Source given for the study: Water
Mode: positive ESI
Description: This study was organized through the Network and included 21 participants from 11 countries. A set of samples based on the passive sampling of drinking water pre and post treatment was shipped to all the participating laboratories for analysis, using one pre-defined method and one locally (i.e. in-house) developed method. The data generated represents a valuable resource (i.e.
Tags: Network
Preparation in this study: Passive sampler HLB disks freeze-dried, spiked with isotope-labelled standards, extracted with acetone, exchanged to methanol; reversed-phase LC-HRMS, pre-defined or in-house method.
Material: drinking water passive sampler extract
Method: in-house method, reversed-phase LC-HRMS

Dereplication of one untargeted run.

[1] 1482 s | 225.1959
69.0454/0.06[C3H5N2+]  95.0607/0.04  117.9799/0.03  121.0647/0.03  165.0546/0.05
207.1854/1.00[C13H23N2+]  208.1887/0.15  225.1957/0.57[C13H25N2O+ (precursor)]
-> Likely formula C13H24N2O ([M+H]+, ion C13H25N2O+). Estimated probability 0.96.
Chance of each structure for C13H24N2O [M+H]+: 1-(1H-imidazol-2-yl)decan-1-ol, CCCCCCCCCC(O)c1ncc[nH]1: 0.36; 1-(1H-imidazol-2-yl)decan-2-ol, CCCCCCCCC(O)Cc1ncc[nH]1: 0.12; CCCCCCCCCC(O)c1cnc[nH]1 (in silico): 0.04; other: 0.48

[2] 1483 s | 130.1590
53.0030/0.01  57.0708/0.21[C4H9+]  58.0659/0.06[C3H8N+]  72.0815/0.07[C4H10N+]  74.0971/0.02[C4H12N+]
75.0561/0.01  85.1017/0.43[C6H13+]  86.1049/0.02  103.0870/0.06  130.1591/1.00[C8H20N+ (precursor)]
-> The ion is C8H20N+. Likely class: Organonitrogen compounds. Estimated probability 0.97.

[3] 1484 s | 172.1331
58.0660/0.26  67.0550/0.50[C5H7+]  74.0607/0.98  83.0861/0.14[C6H11+]  86.0605/0.18
89.0714/0.18  99.0808/0.41[C6H11O+]  100.1124/0.68  109.1014/1.00[C8H13+]  126.0914/0.34
130.1591/0.14  144.1383/0.12  155.1068/0.18[C9H15O2+]  172.1330/0.18[C9H18NO2+ (precursor)]
-> The ion is C9H18NO2+. Estimated probability 1.00.

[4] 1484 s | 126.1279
58.0660/1.00[C3H8N+]  59.0694/0.03  84.0814/0.03  84.9602/0.08  86.0969/0.30[C5H12N+]
126.1278/0.28[C8H16N+ (precursor)]
-> The ion is C8H16N+. Possibly formed in the source. Estimated probability 0.98.

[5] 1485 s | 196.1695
55.0553/0.62  69.0705/0.97[C5H9+]  73.0453/0.48  74.9962/0.53  81.0703/0.55[C6H9+]
83.0858/0.93[C6H11+]  91.0546/1.00[C7H7+]  95.0859/0.51[C7H11+]  141.0002/0.65  158.1534/0.88[C9H20NO+]
-> The ion is C12H22NO+. Estimated probability 0.99.

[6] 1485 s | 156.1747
58.0660/0.16[C3H8N+]  74.0608/0.10  74.0971/0.12[C4H12N+]  84.0813/0.10[C5H10N+]  95.0496/0.26
95.0859/0.25  100.1125/0.20[C6H14N+]  102.0918/0.17  105.0451/0.09  126.1278/1.00[C8H16N+]
127.1311/0.10  140.1433/0.94[C9H18N+]  141.0007/0.16  141.1513/0.52
-> The ion is C10H22N+. Estimated probability 0.98.

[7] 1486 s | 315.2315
81.0705/0.29[C6H9+]  93.0704/0.52[C7H9+]  107.0858/0.21[C8H11+]  109.1015/0.17[C8H13+]  135.1167/0.53[C10H15+]
181.1220/0.17[C11H17O2+]  193.1223/1.00[C12H17O2+]  194.1259/0.12  207.1379/0.11[C13H19O2+]  221.1530/0.15[C14H21O2+]
233.1533/0.22[C15H21O2+]  235.1688/0.24[C15H23O2+]  259.1690/0.42[C17H23O2+]  315.2316/0.97[C21H31O2+ (precursor)]
-> Likely formula C21H30O2 ([M+H]+, ion C21H31O2+). Estimated probability 0.95.
Chance of each structure for C21H30O2 [M+H]+: delta9-Tetrahydrocannabinol, CCCCCc1cc(O)c2c(c1)OC(C)(C)C1CCC(C)=CC21: 0.21; Cannabidiol, C=C(C)C1CCC(C)=CC1c1c(O)cc(CCCCC)cc1O: 0.19; Isotetrahydrocannabinol, C=C(C)C1CCC2(C)CC1c1c(O)cc(CCCCC)cc1O2: 0.04; C=C(C)C1CCC=C(C)C1c1c(O)cc(CCCCC)cc1O: 0.04; CC=CC1CCC(C)=CC1c1c(O)cc(CCCCC)cc1O: 0.04; other: 0.48

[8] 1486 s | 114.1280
55.0551/0.07[C4H7+]  58.0659/0.01[C3H8N+]  69.0706/0.05[C5H9+]  70.0657/0.02[C4H8N+]  71.0862/0.02[C5H11+]
97.1014/0.02[C7H13+]  114.1279/1.00[C7H16N+ (precursor)]
-> Likely formula C7H15N ([M+H]+, ion C7H16N+). Estimated probability 0.99.
Chance of each structure for C7H15N [M+H]+: Azocane, C1CCCNCCC1: 0.10; 2,6-Dimethylpiperidine, CC1CCCC(C)N1: 0.04; hept-6-en-1-amine, C=CCCCCCN: 0.03; N-ethenyl-3-methylbutan-1-amine, C=CNCCC(C)C: 0.03; other: 0.80

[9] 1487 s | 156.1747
55.0550/0.02[C4H7+]  58.0660/0.09[C3H8N+]  69.0706/0.02[C5H9+]  72.0814/0.02[C4H10N+]  74.0972/0.03[C4H12N+]
83.0860/0.01[C6H11+]  86.0968/0.01[C5H12N+]  95.0858/0.02  100.1124/0.01[C6H14N+]  126.1277/0.06[C8H16N+]
140.1433/0.05[C9H18N+]  141.0006/0.01  141.1509/0.02  156.1747/1.00[C10H22N+ (precursor)]
-> The ion is C10H22N+. Estimated probability 1.00.
Chance of each structure for C10H22N [M]+: 1,1,4,4-tetramethylazepan-1-ium, CC1(C)CCC[N+](C)(C)CC1: 0.10; 1,1,2,2,3,3-hexamethylpyrrolidin-1-ium, CC1(C)CC[N+](C)(C)C1(C)C: 0.04; other: 0.86

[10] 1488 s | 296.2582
57.0708/0.86[C4H9+]  67.0549/0.40[C5H7+]  69.0705/0.39[C5H9+]  71.0864/0.32[C5H11+]  81.0704/0.65[C6H9+]
83.0860/0.32[C6H11+]  95.0859/0.69[C7H11+]  100.1125/1.00[C6H14N+]  107.0860/0.33[C8H11+]  109.1011/0.38[C8H13+]
121.1013/0.67[C9H13+]  135.1168/0.43[C10H15+]  141.1274/0.33[C9H17O+]  222.1203/0.49
-> The ion is C18H34NO2+. Estimated probability 1.00.

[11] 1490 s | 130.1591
57.0708/0.21[C4H9+]  58.0659/0.04[C3H8N+]  72.0813/0.04[C4H10N+]  74.0971/0.02[C4H12N+]  75.0560/0.01
85.1018/0.39[C6H13+]  86.1050/0.01  103.0870/0.02  130.1590/1.00[C8H20N+ (precursor)]
-> The ion is C8H20N+. Estimated probability 0.97.

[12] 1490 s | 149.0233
59.0499/0.04  65.0392/0.02[C5H5+]  73.0654/0.05  88.0761/0.01  91.0547/0.02
93.0342/0.01[C6H5O+]  105.0336/0.01[C7H5O+]  107.0855/0.01  121.0285/0.15[C7H5O2+]  121.1015/0.01
122.0323/0.01  123.9645/0.03  124.9679/0.02  149.0233/1.00[C8H5O3+ (precursor)]
-> The ion is C8H5O3+. Estimated probability 1.00.

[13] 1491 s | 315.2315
81.0705/0.29[C6H9+]  93.0704/0.40[C7H9+]  107.0858/0.15[C8H11+]  109.1013/0.17[C8H13+]  123.1170/0.12[C9H15+]
135.1168/0.58[C10H15+]  181.1224/0.14[C11H17O2+]  193.1223/0.84[C12H17O2+]  221.1532/0.12[C14H21O2+]  233.1530/0.18[C15H21O2+]
235.1687/0.18[C15H23O2+]  259.1688/0.38[C17H23O2+]  260.1726/0.10  315.2314/1.00[C21H31O2+ (precursor)]
-> Likely formula C21H30O2 ([M+H]+, ion C21H31O2+). Estimated probability 0.95.
Chance of each structure for C21H30O2 [M+H]+: delta9-Tetrahydrocannabinol, CCCCCc1cc(O)c2c(c1)OC(C)(C)C1CCC(C)=CC21: 0.21; Cannabidiol, C=C(C)C1CCC(C)=CC1c1c(O)cc(CCCCC)cc1O: 0.19; Isotetrahydrocannabinol, C=C(C)C1CCC2(C)CC1c1c(O)cc(CCCCC)cc1O2: 0.04; C=C(C)C1CCC=C(C)C1c1c(O)cc(CCCCC)cc1O: 0.04; CC=CC1CCC(C)=CC1c1c(O)cc(CCCCC)cc1O: 0.04; other: 0.48

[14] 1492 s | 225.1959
69.0452/0.04[C3H5N2+]  90.9769/0.03  207.1854/1.00[C13H23N2+]  208.1888/0.14  225.1956/0.50[C13H25N2O+ (precursor)]
-> Likely formula C13H24N2O ([M+H]+, ion C13H25N2O+). Estimated probability 0.96.
Chance of each structure for C13H24N2O [M+H]+: 1-(1H-imidazol-2-yl)decan-1-ol, CCCCCCCCCC(O)c1ncc[nH]1: 0.36; 1-(1H-imidazol-2-yl)decan-2-ol, CCCCCCCCC(O)Cc1ncc[nH]1: 0.12; CCCCCCCCCC(O)c1cnc[nH]1 (in silico): 0.04; other: 0.48

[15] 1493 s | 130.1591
53.9541/0.01  57.0708/0.22[C4H9+]  58.0660/0.06[C3H8N+]  72.0815/0.09[C4H10N+]  74.0970/0.04[C4H12N+]
75.0559/0.02  85.1017/0.34[C6H13+]  86.1049/0.02  100.0953/0.01  103.0867/0.05
130.1591/1.00[C8H20N+ (precursor)]
-> The ion is C8H20N+. Likely class: Organonitrogen compounds. Estimated probability 0.97.

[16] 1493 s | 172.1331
58.0660/0.29  67.0550/0.41[C5H7+]  72.0452/0.11  74.0607/0.87  83.0862/0.11[C6H11+]
86.0606/0.18  89.0715/0.17  99.0808/0.35[C6H11O+]  100.1124/0.71  109.1014/1.00[C8H13+]
126.0914/0.31  130.1590/0.16  155.1067/0.13[C9H15O2+]  172.1334/0.14[C9H18NO2+ (precursor)]
-> The ion is C9H18NO2+. Estimated probability 1.00.

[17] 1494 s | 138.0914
55.0550/0.07[C4H7+]  56.9657/0.21  69.0455/0.32  81.0704/0.08[C6H9+]  93.0702/0.09[C7H9+]
95.0862/0.06[C7H11+]  98.0969/0.12  99.1046/0.07  109.0526/0.61[C6H7NO+•]  110.0604/1.00[C6H8NO+]
121.0398/0.42  121.0652/0.05[C8H9O+]  121.1012/0.05  138.0914/0.63[C8H12NO+ (precursor)]
-> Likely formula C8H11NO ([M+H]+, ion C8H12NO+). Estimated probability 0.95.
Chance of each structure for C8H11NO [M+H]+: 4-(ethylamino)phenol, CCNc1ccc(O)cc1: 0.15; other: 0.85

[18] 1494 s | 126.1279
58.0660/1.00[C3H8N+]  59.0694/0.03  84.0814/0.03  84.9603/0.06  86.0970/0.30[C5H12N+]
126.1278/0.28[C8H16N+ (precursor)]
-> The ion is C8H16N+. Possibly formed in the source. Estimated probability 0.97.

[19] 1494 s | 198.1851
69.0706/0.01[C5H9+]  83.0862/0.01[C6H11+]  97.1018/0.01[C7H13+]  175.7876/0.01  198.1855/1.00[C12H24NO+ (precursor)]
-> The ion is C12H24NO+. Estimated probability 0.99.

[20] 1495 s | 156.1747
53.0394/0.10[C4H5+]  58.0659/0.11[C3H8N+]  74.0971/0.12[C4H12N+]  90.9771/0.08  95.0496/0.22
95.0859/0.19  98.0967/0.09[C6H12N+]  100.1127/0.14[C6H14N+]  102.0916/0.14  126.1277/1.00[C8H16N+]
127.1311/0.08  140.1432/0.74[C9H18N+]  141.0005/0.08  141.1513/0.38
-> The ion is C10H22N+. Estimated probability 1.00.
Chance of each structure for C10H22N [M]+: 1,1,4,4-tetramethylazepan-1-ium, CC1(C)CCC[N+](C)(C)CC1: 0.09; 1,1,2,2,3,3-hexamethylpyrrolidin-1-ium, CC1(C)CC[N+](C)(C)C1(C)C: 0.04; other: 0.87

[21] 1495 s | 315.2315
81.0705/0.36[C6H9+]  93.0703/0.48[C7H9+]  107.0857/0.19[C8H11+]  109.1012/0.20[C8H13+]  135.1168/0.56[C10H15+]
181.1224/0.17[C11H17O2+]  193.1222/1.00[C12H17O2+]  194.1260/0.15  221.1533/0.15[C14H21O2+]  231.1391/0.14
233.1536/0.20[C15H21O2+]  235.1690/0.19[C15H23O2+]  259.1690/0.45[C17H23O2+]  315.2315/0.92[C21H31O2+ (precursor)]
-> Likely formula C21H30O2 ([M+H]+, ion C21H31O2+). Estimated probability 0.95.
Chance of each structure for C21H30O2 [M+H]+: delta9-Tetrahydrocannabinol, CCCCCc1cc(O)c2c(c1)OC(C)(C)C1CCC(C)=CC21: 0.21; Cannabidiol, C=C(C)C1CCC(C)=CC1c1c(O)cc(CCCCC)cc1O: 0.19; Isotetrahydrocannabinol, C=C(C)C1CCC2(C)CC1c1c(O)cc(CCCCC)cc1O2: 0.04; C=C(C)C1CCC=C(C)C1c1c(O)cc(CCCCC)cc1O: 0.04; CC=CC1CCC(C)=CC1c1c(O)cc(CCCCC)cc1O: 0.04; other: 0.48

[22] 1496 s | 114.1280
55.0552/0.07[C4H7+]  69.0706/0.05[C5H9+]  70.0658/0.02[C4H8N+]  71.0861/0.02[C5H11+]  97.1016/0.02[C7H13+]
114.1280/1.00[C7H16N+ (precursor)]
-> Likely formula C7H15N ([M+H]+, ion C7H16N+). Estimated probability 0.99.
Chance of each structure for C7H15N [M+H]+: Azocane, C1CCCNCCC1: 0.10; 2,6-Dimethylpiperidine, CC1CCCC(C)N1: 0.04; hept-6-en-1-amine, C=CCCCCCN: 0.03; N-ethenyl-3-methylbutan-1-amine, C=CNCCC(C)C: 0.03; other: 0.80

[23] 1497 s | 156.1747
55.0551/0.02[C4H7+]  58.0660/0.09[C3H8N+]  69.0705/0.02[C5H9+]  72.0814/0.02[C4H10N+]  74.0970/0.02[C4H12N+]
83.0860/0.02[C6H11+]  95.0496/0.02  95.0859/0.02  100.1125/0.02[C6H14N+]  126.0915/0.01
126.1279/0.06[C8H16N+]  140.1432/0.06[C9H18N+]  141.1510/0.03  156.1747/1.00[C10H22N+ (precursor)]
-> The ion is C10H22N+. Estimated probability 1.00.
Chance of each structure for C10H22N [M]+: 1,1,4,4-tetramethylazepan-1-ium, CC1(C)CCC[N+](C)(C)CC1: 0.10; 1,1,2,2,3,3-hexamethylpyrrolidin-1-ium, CC1(C)CC[N+](C)(C)C1(C)C: 0.04; other: 0.86

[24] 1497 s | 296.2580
57.0707/0.88[C4H9+]  67.0550/0.34[C5H7+]  69.0706/0.47[C5H9+]  71.0862/0.39[C5H11+]  81.0705/0.80[C6H9+]
83.0861/0.34[C6H11+]  95.0860/0.60[C7H11+]  100.1125/1.00[C6H14N+]  107.0858/0.29[C8H11+]  109.1013/0.42[C8H13+]
121.1013/0.90[C9H13+]  135.1167/0.36[C10H15+]  139.1117/0.35[C9H15O+]  141.1272/0.28[C9H17O+]
-> The ion is C18H34NO2+. Estimated probability 1.00.

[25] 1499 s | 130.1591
53.0030/0.01  57.0708/0.21[C4H9+]  58.0660/0.02[C3H8N+]  58.0741/0.01  72.0814/0.06[C4H10N+]
73.0490/0.01  74.0968/0.02[C4H12N+]  75.0561/0.01  85.1017/0.35[C6H13+]  86.1052/0.01
103.0870/0.04  130.1591/1.00[C8H20N+ (precursor)]
-> The ion is C8H20N+. Likely class: Organonitrogen compounds. Estimated probability 0.97.

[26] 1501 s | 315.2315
81.0705/0.30[C6H9+]  93.0704/0.44[C7H9+]  107.0858/0.14[C8H11+]  109.1015/0.17[C8H13+]  123.1172/0.14[C9H15+]
135.1168/0.60[C10H15+]  181.1226/0.17[C11H17O2+]  193.1223/0.90[C12H17O2+]  207.1380/0.12[C13H19O2+]  221.1531/0.15[C14H21O2+]
233.1535/0.19[C15H21O2+]  235.1693/0.21[C15H23O2+]  259.1689/0.42[C17H23O2+]  315.2315/1.00[C21H31O2+ (precursor)]
-> Likely formula C21H30O2 ([M+H]+, ion C21H31O2+). Estimated probability 0.95.
Chance of each structure for C21H30O2 [M+H]+: delta9-Tetrahydrocannabinol, CCCCCc1cc(O)c2c(c1)OC(C)(C)C1CCC(C)=CC21: 0.21; Cannabidiol, C=C(C)C1CCC(C)=CC1c1c(O)cc(CCCCC)cc1O: 0.19; Isotetrahydrocannabinol, C=C(C)C1CCC2(C)CC1c1c(O)cc(CCCCC)cc1O2: 0.04; C=C(C)C1CCC=C(C)C1c1c(O)cc(CCCCC)cc1O: 0.04; CC=CC1CCC(C)=CC1c1c(O)cc(CCCCC)cc1O: 0.04; other: 0.48

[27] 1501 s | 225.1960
69.0455/0.07[C3H5N2+]  93.0702/0.03  95.0607/0.05[C5H7N2+]  207.1854/1.00[C13H23N2+]  208.1890/0.14
225.1956/0.50[C13H25N2O+ (precursor)]
-> Likely formula C13H24N2O ([M+H]+, ion C13H25N2O+). Estimated probability 0.96.
Chance of each structure for C13H24N2O [M+H]+: 1-(1H-imidazol-2-yl)decan-1-ol, CCCCCCCCCC(O)c1ncc[nH]1: 0.36; 1-(1H-imidazol-2-yl)decan-2-ol, CCCCCCCCC(O)Cc1ncc[nH]1: 0.12; CCCCCCCCCC(O)c1cnc[nH]1 (in silico): 0.04; other: 0.48

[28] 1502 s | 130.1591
53.0030/0.01  57.0707/0.23[C4H9+]  58.0659/0.05[C3H8N+]  58.0740/0.01  72.0814/0.05[C4H10N+]
74.0970/0.02[C4H12N+]  75.0561/0.02  85.1018/0.44[C6H13+]  86.1050/0.04  103.0868/0.05
116.9324/0.01  130.1590/1.00[C8H20N+ (precursor)]
-> The ion is C8H20N+. Likely class: Organonitrogen compounds. Estimated probability 0.97.

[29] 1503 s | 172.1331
58.0660/0.31  67.0550/0.42[C5H7+]  72.0451/0.12  74.0607/1.00  83.0861/0.14[C6H11+]
86.0605/0.17  89.0714/0.16  99.0808/0.37[C6H11O+]  100.1125/0.79  109.1014/0.96[C8H13+]
126.0914/0.32  130.1590/0.15  155.1063/0.16[C9H15O2+]  172.1330/0.17[C9H18NO2+ (precursor)]
-> The ion is C9H18NO2+. Estimated probability 1.00.

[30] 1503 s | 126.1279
55.0550/0.02  58.0660/1.00[C3H8N+]  59.0692/0.03  81.0704/0.02  84.9603/0.09
86.0970/0.30[C5H12N+]  113.0346/0.02  126.1278/0.31[C8H16N+ (precursor)]
-> The ion is C8H16N+. Possibly formed in the source. Estimated probability 0.98.

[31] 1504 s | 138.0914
55.0550/0.06[C4H7+]  56.9657/0.30  69.0454/0.36  92.0498/0.04  93.0703/0.08[C7H9+]
95.0858/0.06[C7H11+]  98.0966/0.09  99.1044/0.07  109.0524/0.66[C6H7NO+•]  110.0603/1.00[C6H8NO+]
111.0636/0.06  121.0397/0.46  121.0648/0.07[C8H9O+]  138.0913/0.65[C8H12NO+ (precursor)]
-> Likely formula C8H11NO ([M+H]+, ion C8H12NO+). Estimated probability 0.95.
Chance of each structure for C8H11NO [M+H]+: 4-(ethylamino)phenol, CCNc1ccc(O)cc1: 0.15; other: 0.85

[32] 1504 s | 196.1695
55.0550/0.01[C4H7+]  84.0447/0.01[C4H6NO+]  95.0859/0.01[C7H11+]  196.1695/1.00[C12H22NO+ (precursor)]
-> The ion is C12H22NO+. Estimated probability 1.00.

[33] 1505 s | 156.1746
58.0660/0.13[C3H8N+]  74.0970/0.11[C4H12N+]  84.0813/0.07[C5H10N+]  95.0496/0.20  95.0860/0.21
100.1124/0.14[C6H14N+]  102.0916/0.13  105.0449/0.08  116.1437/0.08[C7H18N+]  126.1278/1.00[C8H16N+]
127.1308/0.08  140.1432/0.70[C9H18N+]  141.0002/0.10  141.1514/0.38
-> The ion is C10H22N+. Estimated probability 0.98.
